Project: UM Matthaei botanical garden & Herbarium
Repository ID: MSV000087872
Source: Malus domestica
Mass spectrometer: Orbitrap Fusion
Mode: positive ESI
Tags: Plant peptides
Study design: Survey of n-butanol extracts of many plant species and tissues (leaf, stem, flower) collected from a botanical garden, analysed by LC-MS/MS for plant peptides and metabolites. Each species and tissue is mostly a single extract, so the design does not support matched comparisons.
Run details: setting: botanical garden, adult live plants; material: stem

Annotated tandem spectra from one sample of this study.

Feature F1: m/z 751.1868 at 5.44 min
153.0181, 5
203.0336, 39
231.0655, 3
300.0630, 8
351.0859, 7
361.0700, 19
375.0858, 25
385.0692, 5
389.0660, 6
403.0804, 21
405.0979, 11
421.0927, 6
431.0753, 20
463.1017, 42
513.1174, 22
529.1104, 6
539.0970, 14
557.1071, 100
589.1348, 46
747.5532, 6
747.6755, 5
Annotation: Composition C37H35O17+; not identified further. Estimated probability 0.92.

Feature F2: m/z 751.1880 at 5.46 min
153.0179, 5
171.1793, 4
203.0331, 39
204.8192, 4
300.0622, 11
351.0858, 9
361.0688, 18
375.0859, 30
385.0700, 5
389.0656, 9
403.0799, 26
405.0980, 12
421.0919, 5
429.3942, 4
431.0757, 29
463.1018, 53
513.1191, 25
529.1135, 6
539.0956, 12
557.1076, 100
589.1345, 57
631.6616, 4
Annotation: Composition C37H35O17+; not identified further. Estimated probability 0.92.

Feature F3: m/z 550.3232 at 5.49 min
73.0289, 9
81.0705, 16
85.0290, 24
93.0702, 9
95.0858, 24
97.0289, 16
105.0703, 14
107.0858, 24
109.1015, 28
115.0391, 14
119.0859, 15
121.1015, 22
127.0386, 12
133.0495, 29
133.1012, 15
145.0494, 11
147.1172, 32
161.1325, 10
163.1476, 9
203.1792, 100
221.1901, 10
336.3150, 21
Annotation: Peaks explained: 203.1792 C15H23+, 147.1172 C11H15+. Likely formula C26H44O11 ([M+NH4]+, ion C26H48NO11+). Likely class: Prenol lipids. Estimated probability 0.98.

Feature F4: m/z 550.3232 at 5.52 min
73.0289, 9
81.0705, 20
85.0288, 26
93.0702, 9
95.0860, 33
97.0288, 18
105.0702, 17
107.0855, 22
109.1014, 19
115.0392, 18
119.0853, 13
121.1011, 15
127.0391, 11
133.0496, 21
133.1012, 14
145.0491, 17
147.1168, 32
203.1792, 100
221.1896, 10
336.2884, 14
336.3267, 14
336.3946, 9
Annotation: Likely formula C26H44O11 ([M+NH4]+, ion C26H48NO11+). Likely class: Prenol lipids. Estimated probability 0.98.

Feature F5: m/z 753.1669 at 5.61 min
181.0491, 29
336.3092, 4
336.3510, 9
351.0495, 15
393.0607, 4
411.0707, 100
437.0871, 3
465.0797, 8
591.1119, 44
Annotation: Main product ions: 591.1119 C30H23O13+, 411.0707 C21H15O9+, 181.0491 C9H9O4+. Tentative composition C36H33O18+. Estimated probability 0.68.

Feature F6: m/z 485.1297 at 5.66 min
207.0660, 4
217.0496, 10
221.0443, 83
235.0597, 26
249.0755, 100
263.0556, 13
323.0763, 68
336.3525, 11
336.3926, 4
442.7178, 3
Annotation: Composition C21H25O13+; not identified further. Estimated probability 0.90.

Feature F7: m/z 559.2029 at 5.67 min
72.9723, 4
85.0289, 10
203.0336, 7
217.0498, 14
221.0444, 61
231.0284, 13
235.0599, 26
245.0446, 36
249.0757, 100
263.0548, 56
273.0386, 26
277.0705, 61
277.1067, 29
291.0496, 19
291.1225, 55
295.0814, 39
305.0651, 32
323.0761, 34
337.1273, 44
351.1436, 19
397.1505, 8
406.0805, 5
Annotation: Tentative composition C25H35O14+. Estimated probability 0.51.

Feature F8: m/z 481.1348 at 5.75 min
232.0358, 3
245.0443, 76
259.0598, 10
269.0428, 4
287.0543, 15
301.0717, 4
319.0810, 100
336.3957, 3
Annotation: Likely formula C22H24O12 ([M+H]+, ion C22H25O12+). Estimated probability 0.98.

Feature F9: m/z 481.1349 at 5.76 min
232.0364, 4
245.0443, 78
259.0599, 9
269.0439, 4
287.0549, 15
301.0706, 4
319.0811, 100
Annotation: Likely formula C22H24O12 ([M+H]+, ion C22H25O12+). Estimated probability 0.98.

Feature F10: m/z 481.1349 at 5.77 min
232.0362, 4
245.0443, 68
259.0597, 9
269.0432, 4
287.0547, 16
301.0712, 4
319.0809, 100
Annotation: Assigned ions: 319.0809 C16H15O7+, 245.0443 C13H9O5+. Likely formula C22H24O12 ([M+H]+, ion C22H25O12+). Estimated probability 0.98.

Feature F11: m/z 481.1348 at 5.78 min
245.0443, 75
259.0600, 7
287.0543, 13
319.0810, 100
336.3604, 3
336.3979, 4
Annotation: Likely formula C22H24O12 ([M+H]+, ion C22H25O12+). Estimated probability 0.98.

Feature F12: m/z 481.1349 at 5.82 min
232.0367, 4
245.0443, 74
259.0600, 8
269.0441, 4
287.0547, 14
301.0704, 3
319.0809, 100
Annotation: Likely formula C22H24O12 ([M+H]+, ion C22H25O12+). Estimated probability 0.98.

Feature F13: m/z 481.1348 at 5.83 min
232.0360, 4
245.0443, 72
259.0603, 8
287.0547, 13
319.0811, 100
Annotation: Main product ions: 319.0811 C16H15O7+, 245.0443 C13H9O5+. Likely formula C22H24O12 ([M+H]+, ion C22H25O12+). Estimated probability 0.98.

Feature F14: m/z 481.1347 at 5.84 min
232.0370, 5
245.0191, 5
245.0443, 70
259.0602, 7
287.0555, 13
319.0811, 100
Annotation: Likely formula C22H24O12 ([M+H]+, ion C22H25O12+). Estimated probability 0.98.

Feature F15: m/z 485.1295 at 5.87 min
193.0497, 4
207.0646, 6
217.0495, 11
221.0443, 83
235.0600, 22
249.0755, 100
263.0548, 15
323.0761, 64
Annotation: Likely formula C21H24O13 ([M+H]+, ion C21H25O13+). Estimated probability 0.73.

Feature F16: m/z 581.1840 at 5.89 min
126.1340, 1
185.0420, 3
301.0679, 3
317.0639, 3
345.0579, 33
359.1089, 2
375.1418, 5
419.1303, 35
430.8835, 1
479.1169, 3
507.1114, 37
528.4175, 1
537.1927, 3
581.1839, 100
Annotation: Fragments: 507.1114 C21H24NaO13+, 419.1303 C19H24NaO9+, 375.1418 C18H24NaO7+, 345.0579 C15H14NaO8+, 317.0639 C14H14NaO7+, 185.0420 C6H10NaO5+. Likely formula C25H34O14 ([M+Na]+, ion C25H34NaO14+). Estimated probability 0.90.

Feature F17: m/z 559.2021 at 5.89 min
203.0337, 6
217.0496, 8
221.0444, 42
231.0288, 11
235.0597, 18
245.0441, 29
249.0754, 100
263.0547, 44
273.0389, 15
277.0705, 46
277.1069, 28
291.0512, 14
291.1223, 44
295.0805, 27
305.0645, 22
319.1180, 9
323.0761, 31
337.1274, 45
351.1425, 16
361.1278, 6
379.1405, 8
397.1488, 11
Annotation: Tentative composition C25H35O14+. Estimated probability 0.51.

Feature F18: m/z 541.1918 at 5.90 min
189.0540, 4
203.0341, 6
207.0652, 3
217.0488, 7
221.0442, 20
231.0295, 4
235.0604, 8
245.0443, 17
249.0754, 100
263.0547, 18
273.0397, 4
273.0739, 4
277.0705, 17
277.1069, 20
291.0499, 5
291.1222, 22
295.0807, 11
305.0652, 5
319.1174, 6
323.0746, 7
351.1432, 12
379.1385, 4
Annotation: Tentative composition C25H33O13+. Estimated probability 0.82.

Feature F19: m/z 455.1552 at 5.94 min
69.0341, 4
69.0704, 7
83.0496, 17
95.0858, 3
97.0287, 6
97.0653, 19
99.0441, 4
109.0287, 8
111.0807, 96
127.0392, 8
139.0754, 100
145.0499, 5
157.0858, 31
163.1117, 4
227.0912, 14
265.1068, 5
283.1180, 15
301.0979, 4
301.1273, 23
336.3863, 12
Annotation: Tentative composition C21H27O11+. Estimated probability 0.50.

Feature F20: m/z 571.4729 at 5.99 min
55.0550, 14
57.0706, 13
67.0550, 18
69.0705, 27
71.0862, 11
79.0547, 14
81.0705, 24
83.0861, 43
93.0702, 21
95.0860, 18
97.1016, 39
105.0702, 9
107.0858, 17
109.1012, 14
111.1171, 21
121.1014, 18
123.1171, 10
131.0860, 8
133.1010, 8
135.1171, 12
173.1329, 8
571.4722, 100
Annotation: Fragments: 97.1016 C7H13+, 83.0861 C6H11+, 69.0705 C5H9+. Composition C37H63O4+; not identified further. Likely class: Glycerolipids. Estimated probability 0.99.

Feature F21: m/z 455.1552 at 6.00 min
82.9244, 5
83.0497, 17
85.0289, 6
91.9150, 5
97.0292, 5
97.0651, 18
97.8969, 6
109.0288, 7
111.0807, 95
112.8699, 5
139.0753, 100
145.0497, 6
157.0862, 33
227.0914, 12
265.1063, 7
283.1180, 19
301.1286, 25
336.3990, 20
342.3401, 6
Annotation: Tentative composition C21H27O11+. Estimated probability 0.50.

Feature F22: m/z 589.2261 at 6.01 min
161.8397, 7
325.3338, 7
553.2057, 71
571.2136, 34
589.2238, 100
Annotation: Composition C28H38NaO12+; not identified further. Estimated probability 0.93.

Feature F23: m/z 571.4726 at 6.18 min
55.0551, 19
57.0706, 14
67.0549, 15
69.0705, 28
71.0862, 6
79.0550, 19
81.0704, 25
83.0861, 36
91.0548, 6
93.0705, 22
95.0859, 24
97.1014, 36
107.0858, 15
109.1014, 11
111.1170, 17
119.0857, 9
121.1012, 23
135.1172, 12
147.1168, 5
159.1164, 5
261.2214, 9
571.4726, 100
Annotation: Composition C37H63O4+; not identified further. Likely class: Glycerolipids. Estimated probability 0.99.

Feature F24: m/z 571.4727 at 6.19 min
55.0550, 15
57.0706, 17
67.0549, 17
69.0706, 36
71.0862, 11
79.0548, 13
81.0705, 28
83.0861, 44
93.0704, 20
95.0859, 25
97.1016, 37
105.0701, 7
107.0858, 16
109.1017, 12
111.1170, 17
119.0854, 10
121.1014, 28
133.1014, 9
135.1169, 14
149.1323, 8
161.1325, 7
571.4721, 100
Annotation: Composition C37H63O4+; not identified further. Likely class: Glycerolipids. Estimated probability 0.99.

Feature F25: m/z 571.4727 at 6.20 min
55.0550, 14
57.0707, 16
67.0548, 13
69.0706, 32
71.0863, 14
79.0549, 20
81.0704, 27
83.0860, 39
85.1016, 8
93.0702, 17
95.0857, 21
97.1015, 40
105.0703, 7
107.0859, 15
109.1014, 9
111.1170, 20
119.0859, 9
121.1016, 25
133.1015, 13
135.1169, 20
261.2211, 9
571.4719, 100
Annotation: Main product ions: 121.1016 C9H13+, 97.1015 C7H13+, 95.0857 C7H11+, 83.0860 C6H11+, 81.0704 C6H9+, 69.0706 C5H9+. Composition C37H63O4+; not identified further. Likely class: Glycerolipids. Estimated probability 0.99.
